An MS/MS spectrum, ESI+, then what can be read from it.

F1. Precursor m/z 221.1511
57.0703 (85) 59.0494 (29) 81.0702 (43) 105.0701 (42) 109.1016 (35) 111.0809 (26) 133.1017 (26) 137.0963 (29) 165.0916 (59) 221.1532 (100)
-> Composition C12H22NaO2+; not identified further. Another ion of the same compound would help confirm this. (p = 0.97). It comes off at 9.9 min. CE 35.
Peaks:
  57.0703 C4H9+ loss of C8H13NaO2
  59.0494 C3H7O+ loss of C9H15NaO
  81.0702 C6H9+ loss of C6H13NaO2
  105.0701 C8H9+ loss of C4H13NaO2
  109.1016 C8H13+ loss of C4H9NaO2
  111.0809 C7H11O+ loss of C5H11NaO
  133.1017 C10H13+ loss of C2H9NaO2
  137.0963 C9H13O+ loss of C3H9NaO
  221.1532 C12H22NaO2+ (precursor)

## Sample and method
Organism: Vibrio cholerae
MS platform: Thermo Fusion Orbitrap
Material: bacterial cells
Strain: N16961 background
Method: rp pos
Dataset: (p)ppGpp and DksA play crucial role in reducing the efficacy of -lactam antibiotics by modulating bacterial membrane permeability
